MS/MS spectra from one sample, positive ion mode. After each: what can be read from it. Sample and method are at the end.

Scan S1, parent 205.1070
{"data": {"79.0544": [3, "C6H7+"],"81.0700": [13, "C6H9+"],"90.9765": 3,"95.0855": [21, "C7H11+"],"105.0700": [13, "C8H9+"],"109.0650": [5, "C7H9O+"],"123.0806": [100, "C8H11O+"],"124.0840": 9,"128.9510": 6,"141.0914": [13, "C8H13O2+"],"149.0961": 3,"151.0754": [53, "C9H11O2+"],"152.0786": 6,"163.9401": 4,"169.0860": [28, "C9H13O3+"],"187.0967": [23, "C9H15O4+"]}}
Result: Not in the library, but it fragments like Hydroxysebacic acid (O=C(O)CCCCCCC(O)CC(=O)O) offset by -14.0157 = -CH2. So [M+H]+ of C9H16O5. Treat the relationship as a lead only. Elutes at 99 s.

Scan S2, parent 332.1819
{"data": {"70.0656": [5, "C4H8N+"],"72.0811": [40, "C4H10N+"],"84.0446": [7, "C4H6NO+"],"84.0809": [8, "C5H10N+"],"86.0965": [58, "C5H12N+"],"102.0551": [14, "C4H8NO2+"],"127.0869": [9, "C6H11N2O+"],"128.0709": [8, "C6H10NO2+"],"132.1022": [36, "C6H14NO2+"],"149.0599": [30, "C9H9O2+"],"154.8874": 6,"155.0818": [16, "C7H11N2O2+"],"155.8884": 6,"159.0921": [10, "C10H11N2+"],"169.0977": [6, "C8H13N2O2+"],"173.0922": [24, "C7H13N2O3+"],"183.0771": [7, "C8H11N2O3+"],"187.1081": [100, "C8H15N2O3+"],"199.1811": [9, "C11H23N2O+"],"201.0870": [9, "C8H13N2O4+"],"215.1027": [9, "C9H15N2O4+"],"230.8887": 6}}
Result: Likely formula C14H25N3O6 ([M+H]+, ion C14H26N3O6+). Elutes at 61 s.

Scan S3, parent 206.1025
{"data": {"71.0494": [16, "C4H7O+"],"79.0544": [9, "C6H7+"],"81.0336": [8, "C5H5O+"],"81.0700": [34, "C6H9+"],"83.0492": [15, "C5H7O+"],"95.0491": [9, "C6H7O+"],"97.0649": [10, "C6H9O+"],"100.0757": 16,"101.0598": [28, "C5H9O2+"],"108.0807": 23,"111.0442": [9, "C6H7O2+"],"111.0805": [15, "C7H11O+"],"113.0599": [25, "C6H9O2+"],"125.0600": [50, "C7H9O2+"],"129.0549": [16, "C6H9O3+"],"137.0461": 64,"153.0547": [17, "C8H9O3+"],"153.0912": 27,"171.0653": [100, "C8H11O4+"],"171.1013": 11,"172.0686": 11,"184.9697": 14}}
Result: Ion formula C8H16NO5+; adduct and structure open. Elutes at 36 s.

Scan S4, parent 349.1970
{"data": {"72.0810": [22, "C4H10N+"],"86.0965": [7, "C5H12N+"],"150.0915": [50, "C9H12NO+"],"152.1071": [15, "C9H14NO+"],"168.1019": [10, "C9H14NO2+"],"186.1128": [42, "C9H16NO3+"],"187.1162": 6,"196.0973": 7,"201.1236": [5, "C9H17N2O3+"],"204.1231": [6, "C9H18NO4+"],"217.1546": [7, "C10H21N2O3+"],"221.1284": [5, "C12H17N2O2+"],"225.0757": 10,"227.1387": [6, "C11H19N2O3+"],"231.1343": [5, "C10H19N2O4+"],"249.1598": [10, "C14H21N2O2+"],"267.1339": [17, "C13H19N2O4+"],"295.1652": [100, "C15H23N2O4+"],"296.1687": 19,"303.1449": [8, "C14H23O7+"],"313.1759": [7, "C15H25N2O5+"],"331.1863": [10, "C15H27N2O6+"]}}
Result: Likely formula C15H28N2O7 ([M+H]+, ion C15H29N2O7+). Elutes at 33 s.

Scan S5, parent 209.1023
{"data": {"55.0547": [15, "C4H7+"],"59.0496": [35, "C3H7O+"],"77.0599": [16, "C3H9O2+"],"87.0441": [100, "C4H7O2+"],"89.0597": [30, "C4H9O2+"],"101.0597": [18, "C5H9O2+"],"103.0390": [95, "C4H7O3+"],"103.0753": [17, "C5H11O2+"],"105.0336": [17, "C7H5O+"],"106.0289": 9,"107.0702": [9, "C4H11O3+"],"108.0808": 18,"110.0601": 31,"129.0184": [36, "C5H5O4+"],"135.0555": 31,"147.0289": [19, "C5H7O5+"],"147.0917": 8,"149.0597": 21,"157.0130": 15,"163.0964": [40, "C7H15O4+"],"192.1022": 12,"193.0976": 8}}
Result: Ion formula C8H17O6+; adduct and structure open. Elutes at 35 s.

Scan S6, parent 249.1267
{"data": {"56.0500": [41, "C3H6N+"],"61.0110": [9, "C2H5S+"],"70.0654": [5, "C4H8N+"],"72.0810": [8, "C4H10N+"],"74.0603": [7, "C3H8NO+"],"104.0529": [100, "C4H10NS+"],"105.0563": 4,"106.0488": 5,"107.0856": 19,"118.0864": [5, "C5H12NO2+"],"125.0964": 32,"137.0460": 8,"158.0998": [3, "C8H16NS+"],"169.0858": 3,"184.0434": 4,"201.1237": [12, "C9H17N2O3+"],"202.1267": 3,"215.0913": 8,"226.9228": 3,"232.1178": 3,"249.1246": [10, "C10H21N2O3S+ (precursor)"]}}
Result: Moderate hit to met-val, CSCCC(N)C(=O)NC(C(=O)O)C(C)C; C10H20N2O3S as [M+H]+. The formula is firmer than the structure. Elutes at 37 s.

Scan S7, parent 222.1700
{"data": {"97.0648": [26, "C6H9O+"],"108.0444": 10,"113.9638": 5,"120.0811": 7,"123.0806": 3,"124.0759": 4,"134.0602": 12,"137.9645": 7,"141.0913": [100, "C8H13O2+"],"142.0945": 14,"155.9747": 12,"156.9826": 8,"159.1015": [17, "C8H15O3+"],"159.9455": 4,"176.1072": 10,"177.1119": [9, "C8H17O4+"],"177.9564": 8,"200.9727": 15,"204.0769": 5,"205.0721": 5,"206.0799": 4,"206.1181": 5}}
Result: Likely formula C10H20O4 ([M+NH4]+, ion C10H24NO4+). Elutes at 42 s.

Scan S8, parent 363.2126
{"data": {"72.0811": [15, "C4H10N+"],"81.0336": 4,"86.0965": [16, "C5H12N+"],"96.0444": [4, "C5H6NO+"],"132.1022": [4, "C6H14NO2+"],"150.0916": [18, "C9H12NO+"],"152.1072": [5, "C9H14NO+"],"164.1071": [18, "C10H14NO+"],"166.1226": [8, "C10H16NO+"],"168.1020": [4, "C9H14NO2+"],"186.1127": [18, "C9H16NO3+"],"187.1078": [9, "C8H15N2O3+"],"200.1287": [18, "C10H18NO3+"],"231.1702": [8, "C11H23N2O3+"],"263.1761": [11, "C15H23N2O2+"],"264.1783": 4,"281.1859": [6, "C15H25N2O3+"],"309.1809": [100, "C16H25N2O4+"],"310.1842": 26,"327.1920": [9, "C16H27N2O5+"],"328.1940": 4,"345.2018": [8, "C16H29N2O6+"]}}
Result: Likely formula C16H30N2O7 ([M+H]+, ion C16H31N2O7+). Elutes at 63 s.

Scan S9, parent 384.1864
{"data": {"85.0285": [58, "C4H5O2+"],"97.0285": [9, "C5H5O2+"],"99.0442": [8, "C5H7O2+"],"103.0390": [68, "C4H7O3+"],"109.0285": [10, "C6H5O2+"],"127.0392": [100, "C6H7O3+"],"128.0426": 6,"145.0497": [48, "C6H9O4+"],"163.0601": [37, "C6H11O5+"],"187.0601": [5, "C8H11O5+"],"271.0813": [5, "C12H15O7+"],"289.0916": [5, "C12H17O8+"],"307.1026": [7, "C12H19O9+"]}}
Result: Likely formula C15H26O10 ([M+NH4]+, ion C15H30NO10+). Elutes at 128 s.
Candidates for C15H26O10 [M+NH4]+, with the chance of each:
CC(C)OC1OC(COC(=O)CC(C)(O)CC(=O)O)C(O)C(O)C1O, p=22%
CC(C)OC1OC(CO)C(OC(=O)CC(C)(O)CC(=O)O)C(O)C1O, p=13%
other, p=65%

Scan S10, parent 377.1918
{"data": {"70.0654": [13, "C4H8N+"],"72.0810": [17, "C4H10N+"],"84.0809": [12, "C5H10N+"],"86.0966": [12, "C5H12N+"],"116.0707": [42, "C5H10NO2+"],"137.0599": [22, "C8H9O2+"],"150.0915": [32, "C9H12NO+"],"180.1019": [10, "C10H14NO2+"],"184.0972": [8, "C9H14NO3+"],"196.0973": [8, "C10H14NO3+"],"198.1131": [23, "C10H16NO3+"],"201.1236": [9, "C9H17N2O3+"],"215.1385": [18, "C10H19N2O3+"],"216.1230": [100, "C10H18NO4+"],"217.1264": 10,"242.1022": [11, "C11H16NO5+"],"293.1495": [87, "C15H21N2O4+"],"294.1523": 19,"323.1600": [7, "C16H23N2O5+"],"341.1707": [95, "C16H25N2O6+"],"342.1748": 12,"359.1812": [32, "C16H27N2O7+"]}}
Result: Likely formula C16H28N2O8 ([M+H]+, ion C16H29N2O8+). Elutes at 37 s.
Candidates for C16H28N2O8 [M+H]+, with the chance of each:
CC(C)C(NCC(=O)C(O)C(O)C(O)CO)C(=O)N1CCCC1C(=O)O (in silico), p=9%
CC(C)C(NCC1(O)OC(CO)C(O)C1O)C(=O)N1CCCC1C(=O)O (in silico), p=5%
other, p=86%

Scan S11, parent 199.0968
{"data": {"74.0967": 22,"93.0698": [45, "C7H9+"],"95.0491": [42, "C6H7O+"],"97.0648": [28, "C6H9O+"],"111.0805": [100, "C7H11O+"],"123.0805": [28, "C8H11O+"],"128.9508": 91,"131.9745": 43,"135.0806": [43, "C9H11O+"],"135.9455": 23,"139.0756": [60, "C8H11O2+"],"140.0470": [33, "C7H8O3+•"],"141.0549": [43, "C7H9O3+"],"146.9615": 27,"153.0911": [22, "C9H13O2+"],"158.9612": 40,"163.0754": [22, "C10H11O2+"],"165.0909": 22,"169.0128": 26,"181.0861": [29, "C10H13O3+"],"183.1018": 23,"199.0970": [32, "C10H15O4+ (precursor)"]}}
Result: Ion formula C10H15O4+; adduct and structure open. Elutes at 119 s.
Candidates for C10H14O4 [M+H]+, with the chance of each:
1-(2-methyl-5-oxooxolan-2-yl)pentane-1,4-dione, CC(=O)CCC(=O)C1(C)CCC(=O)O1, p=13%
other, p=87%

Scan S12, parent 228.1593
{"data": {"70.0655": 13,"86.0965": 47,"95.0494": [7, "C6H7O+"],"99.0442": [8, "C5H7O2+"],"107.0857": [9, "C8H11+"],"109.0651": [17, "C7H9O+"],"116.0706": 100,"121.1014": [13, "C9H13+"],"123.0805": [84, "C8H11O+"],"124.0843": 6,"133.1014": [7, "C10H13+"],"135.0808": [7, "C9H11O+"],"147.0807": [7, "C10H11O+"],"151.0756": [17, "C9H11O2+"],"163.0489": 6,"163.9403": 6,"165.0911": [43, "C10H13O2+"],"167.0703": 7,"167.1070": [12, "C10H15O2+"],"170.9777": 6,"182.1547": [7, "C11H20NO+"],"211.1088": 6}}
Result: Ion formula C12H22NO3+; adduct and structure open. Elutes at 81 s.

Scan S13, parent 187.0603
{"data": {"55.9349": 11,"81.0700": [13, "C6H9+"],"95.0855": 5,"99.0804": [10, "C6H11O+"],"105.9348": 7,"107.0857": 6,"109.0286": [8, "C6H5O2+"],"109.0649": [17, "C7H9O+"],"111.0807": 8,"123.0807": 11,"123.9456": 6,"125.0963": 6,"127.0391": [61, "C6H7O3+"],"127.0755": 15,"128.9509": 9,"141.0549": [22, "C7H9O3+"],"151.0755": 11,"153.0911": 13,"155.0339": [100, "C7H7O4+"],"156.0374": 8,"163.9402": 10,"169.0860": 8}}
Result: Likely formula C8H10O5 ([M+H]+, ion C8H11O5+). Elutes at 118 s.
Candidates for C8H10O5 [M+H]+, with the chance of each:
methyl 2-(3-methoxy-5-oxo-2H-furan-2-yl)acetate, COC(=O)CC1OC(=O)C=C1OC, p=33%
methyl 2-(4-hydroxy-3-methyl-5-oxo-2H-furan-2-yl)acetate, COC(=O)CC1OC(=O)C(O)=C1C, p=4%
methyl 3-(2,5-dioxooxolan-3-yl)propanoate, COC(=O)CCC1CC(=O)OC1=O, p=3%
other, p=60%

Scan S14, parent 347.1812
{"data": {"70.0655": [9, "C4H8N+"],"72.0810": [22, "C4H10N+"],"84.0810": [14, "C5H10N+"],"86.0965": [46, "C5H12N+"],"116.0707": [17, "C5H10NO2+"],"125.0601": [6, "C7H9O2+"],"150.0914": [29, "C9H12NO+"],"151.0394": [6, "C8H7O3+"],"152.1069": [7, "C9H14NO+"],"168.1019": [14, "C9H14NO2+"],"169.0498": [12, "C8H9O4+"],"185.1650": [8, "C10H21N2O+"],"186.1128": [100, "C9H16NO3+"],"187.1163": 11,"196.0972": [7, "C10H14NO3+"],"201.1237": [48, "C9H17N2O3+"],"204.1232": [11, "C9H18NO4+"],"229.1184": [6, "C10H17N2O4+"],"293.1492": [41, "C15H21N2O4+"],"295.1654": 13,"311.1602": [26, "C15H23N2O5+"],"329.1685": 16}}
Result: Likely formula C15H26N2O7 ([M+H]+, ion C15H27N2O7+). Elutes at 38 s.

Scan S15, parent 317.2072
{"data": {"74.0968": 4,"82.0653": [6, "C5H8N+"],"84.0809": [100, "C5H10N+"],"85.0843": 8,"86.0965": [8, "C5H12N+"],"87.0441": [29, "C4H7O2+"],"98.0963": [15, "C6H12N+"],"116.0707": 4,"121.0650": [6, "C8H9O+"],"127.0391": 4,"128.0708": [61, "C6H10NO2+"],"129.1022": 3,"130.0866": [53, "C6H12NO2+"],"131.0901": 3,"142.0865": [23, "C7H12NO2+"],"145.0498": [6, "C6H9O4+"],"147.1131": [12, "C6H15N2O2+"],"175.0967": [7, "C8H15O4+"],"186.0766": [10, "C8H12NO4+"],"203.1030": [35, "C8H15N2O4+"],"299.1967": 4,"317.2068": [26, "C15H29N2O5+ (precursor)"]}}
Result: Likely formula C15H28N2O5 ([M+H]+, ion C15H29N2O5+). Elutes at 72 s.

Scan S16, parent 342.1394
{"data": {"69.0338": [38, "C4H5O+"],"81.0336": [27, "C5H5O+"],"85.0285": [100, "C4H5O2+"],"97.0285": [65, "C5H5O2+"],"99.0441": [23, "C5H7O2+"],"113.0599": [28, "C6H9O2+"],"115.0391": [29, "C5H7O3+"],"127.0392": [89, "C6H7O3+"],"136.0760": 22,"144.0658": 52,"145.0497": [45, "C6H9O4+"],"159.0652": [49, "C7H11O4+"],"162.0761": [63, "C6H12NO4+"],"165.0548": [28, "C9H9O3+"],"180.0869": [30, "C6H14NO5+"],"182.0816": [27, "C9H12NO3+"],"198.1126": [20, "C10H16NO3+"],"210.0874": 16,"280.1177": 26,"306.1177": [19, "C12H20NO8+"],"308.1125": 42,"326.1235": 71}}
Result: Ion formula C12H24NO10+; adduct and structure open. Elutes at 18 s.

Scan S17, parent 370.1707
{"data": {"69.0338": 4,"81.0336": 4,"85.0284": [62, "C4H5O2+"],"97.0284": [14, "C5H5O2+"],"99.0440": [11, "C5H7O2+"],"103.0390": [80, "C4H7O3+"],"104.0424": 4,"109.0284": [10, "C6H5O2+"],"127.0391": [100, "C6H7O3+"],"128.0424": 6,"145.0497": [58, "C6H9O4+"],"146.0530": 5,"163.0600": [38, "C6H11O5+"],"164.0634": 3,"187.0602": [4, "C8H11O5+"],"271.0812": [7, "C12H15O7+"],"289.0912": 3,"307.1026": [6, "C12H19O9+"]}}
Result: Likely formula C14H24O10 ([M+NH4]+, ion C14H28NO10+). Class: Saccharolipids. Elutes at 67 s.
Candidates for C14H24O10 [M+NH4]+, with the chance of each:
CCOC1OC(COC(=O)CC(C)(O)CC(=O)O)C(O)C(O)C1O, p=23%
CCOC1OC(CO)C(OC(=O)CC(C)(O)CC(=O)O)C(O)C1O, p=7%
other, p=70%

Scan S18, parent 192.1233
{"data": {"69.0702": [9, "C5H9+"],"83.0855": [6, "C6H11+"],"87.0441": [9, "C4H7O2+"],"97.0649": [37, "C6H9O+"],"101.0598": [16, "C5H9O2+"],"111.0806": [34, "C7H11O+"],"115.0755": [25, "C6H11O2+"],"129.0184": 39,"129.0548": [38, "C6H9O3+"],"129.0912": [7, "C7H13O2+"],"139.0029": 12,"139.0757": [100, "C8H11O2+"],"140.0789": 10,"157.0133": 10,"157.0497": 8,"157.0860": [68, "C8H13O3+"],"158.0894": 8,"160.0757": 20,"170.9730": 10,"175.0872": 6,"175.0967": [13, "C8H15O4+"],"188.9249": 9}}
Result: Likely formula C8H14O4 ([M+NH4]+, ion C8H18NO4+). Elutes at 29 s.

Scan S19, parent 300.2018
{"data": {"69.0701": 3,"70.0653": 7,"84.0445": 3,"86.0964": 36,"87.0440": 4,"89.0597": [100, "C4H9O2+"],"90.0630": 5,"107.0705": 3,"111.0806": 3,"116.0707": 26,"121.0648": [5, "C8H9O+"],"133.0861": [56, "C6H13O3+"],"134.0894": 5,"156.1383": 4,"157.1335": 25,"177.1124": 15,"184.0424": 3,"185.1288": 9,"195.1234": 4,"283.1750": [45, "C12H27O7+"],"284.1786": 9}}
Result: Ion formula C12H30NO7+; adduct and structure open. Elutes at 121 s.

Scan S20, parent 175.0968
{"data": {"55.0184": [13, "C3H3O+"],"55.0547": [14, "C4H7+"],"69.0702": [28, "C5H9+"],"70.0654": 12,"71.0494": [12, "C4H7O+"],"83.0856": [19, "C6H11+"],"87.0442": [12, "C4H7O2+"],"93.0699": [17, "C7H9+"],"97.0648": [98, "C6H9O+"],"101.0598": [32, "C5H9O2+"],"106.9920": 13,"111.0806": [70, "C7H11O+"],"115.0755": [97, "C6H11O2+"],"125.0027": 17,"128.9510": 17,"129.0184": 11,"129.0548": [36, "C6H9O3+"],"129.0912": [26, "C7H13O2+"],"139.0757": [100, "C8H11O2+"],"141.0550": [11, "C7H9O3+"],"157.0860": [28, "C8H13O3+"],"159.0764": 13}}
Result: Formula only (level 4): C8H14O4, [M+H]+. Elutes at 29 s.

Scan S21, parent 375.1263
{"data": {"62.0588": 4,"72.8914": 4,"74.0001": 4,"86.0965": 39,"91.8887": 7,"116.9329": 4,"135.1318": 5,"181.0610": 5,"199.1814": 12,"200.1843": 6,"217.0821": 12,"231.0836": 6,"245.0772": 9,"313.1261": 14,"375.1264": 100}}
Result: No annotation. Elutes at 68 s.

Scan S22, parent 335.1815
{"data": {"70.0654": [10, "C4H8N+"],"72.0810": [6, "C4H10N+"],"81.0337": [10, "C5H5O+"],"84.0809": [7, "C5H10N+"],"86.0965": [57, "C5H12N+"],"96.0444": [8, "C5H6NO+"],"108.0444": [7, "C6H6NO+"],"164.1071": [37, "C10H14NO+"],"166.1228": [18, "C10H16NO+"],"168.0655": [13, "C8H10NO3+"],"173.1286": [18, "C8H17N2O2+"],"182.1180": [9, "C10H16NO2+"],"187.1443": [12, "C9H19N2O2+"],"200.1286": [47, "C10H18NO3+"],"201.1236": [7, "C9H17N2O3+"],"213.1238": [10, "C10H17N2O3+"],"218.1387": [6, "C10H20NO4+"],"253.1549": [8, "C13H21N2O3+"],"281.1496": [100, "C14H21N2O4+"],"282.1531": 19,"299.1600": [9, "C14H23N2O5+"],"317.1713": [8, "C14H25N2O6+"]}}
Result: C14H27N2O7+ fits the precursor and fragments; [M+H]+ of C14H26N2O7. Structure not assigned. Elutes at 28 s.

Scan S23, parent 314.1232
{"data": {"57.0339": [7, "C3H5O+"],"59.0496": [12, "C3H7O+"],"70.0654": [7, "C4H8N+"],"85.0285": [29, "C4H5O2+"],"87.0441": [13, "C4H7O2+"],"97.0285": [17, "C5H5O2+"],"101.0598": [47, "C5H9O2+"],"113.0598": [10, "C6H9O2+"],"136.0759": [7, "C8H10NO+"],"137.0460": 6,"143.0705": [100, "C7H11O3+"],"144.0738": 8,"149.0598": [6, "C9H9O2+"],"152.0568": 7,"155.0704": [10, "C8H11O3+"],"161.0808": [25, "C7H13O4+"],"165.0548": [9, "C9H9O3+"],"173.0811": [10, "C8H13O4+"],"185.0811": [13, "C9H13O4+"],"250.1073": [22, "C13H16NO4+"],"278.1022": [10, "C14H16NO5+"],"296.1128": [30, "C14H18NO6+"]}}
Result: Likely formula C14H19NO7 ([M+H]+, ion C14H20NO7+). Elutes at 24 s.

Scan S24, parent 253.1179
{"data": {"55.0548": [8, "C4H7+"],"69.0701": [5, "C5H9+"],"87.0440": [18, "C4H7O2+"],"97.0649": [16, "C6H9O+"],"101.0599": [22, "C5H9O2+"],"103.0391": [10, "C4H7O3+"],"118.0864": [40, "C5H12NO2+"],"120.0809": [12, "C8H10N+"],"136.0760": [6, "C8H10NO+"],"137.0601": [47, "C8H9O2+"],"139.0505": [45, "C6H7N2O2+"],"142.0477": 10,"162.0911": [6, "C10H12NO+"],"163.0966": 17,"190.0866": [8, "C11H12NO2+"],"207.0881": 6,"208.0974": [6, "C11H14NO3+"],"209.1023": 21,"235.1071": [6, "C12H15N2O3+"],"236.0916": [12, "C12H14NO4+"],"237.1236": 6,"253.1179": [100, "C12H17N2O4+ (precursor)"]}}
Result: Likely formula C12H16N2O4 ([M+H]+, ion C12H17N2O4+). Elutes at 34 s.

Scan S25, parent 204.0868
{"data": {"60.0448": [73, "C2H6NO+"],"70.0654": [8, "C4H8N+"],"72.0810": [37, "C4H10N+"],"84.0444": [35, "C4H6NO+"],"84.0808": [6, "C5H10N+"],"85.0285": [8, "C4H5O2+"],"97.0284": [15, "C5H5O2+"],"99.0441": [7, "C5H7O2+"],"109.0285": [18, "C6H5O2+"],"114.0551": [30, "C5H8NO2+"],"114.0914": [7, "C6H12NO+"],"118.0863": [55, "C5H12NO2+"],"127.0391": [8, "C6H7O3+"],"130.0501": [37, "C5H8NO3+"],"140.0708": [16, "C7H10NO2+"],"142.0500": [31, "C6H8NO3+"],"158.1286": 8,"159.1127": 50,"168.0656": [7, "C8H10NO3+"],"186.0763": [100, "C8H12NO4+"],"187.0798": 10,"204.0870": [13, "C8H14NO5+ (precursor)"]}}
Result: Ion formula C8H14NO5+; adduct and structure open. Elutes at 20 s.
